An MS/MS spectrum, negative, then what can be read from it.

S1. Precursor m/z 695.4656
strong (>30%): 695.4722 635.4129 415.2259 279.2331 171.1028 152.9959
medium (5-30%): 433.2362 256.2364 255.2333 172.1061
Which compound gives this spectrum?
PA 18:2_18:2, C39H69O8P, [M-H]-; phosphatidic acid by its class-specific fragments.
Peak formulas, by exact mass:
  m/z 152.9959 C3H6O5P-
  m/z 171.1028 C9H15O3-
  m/z 255.2333 C16H31O2-
  m/z 279.2331 C18H31O2-
  m/z 415.2259 C21H36O6P-
  m/z 433.2362 C21H38O7P-
  m/z 695.4722 C39H68O8P- precursor
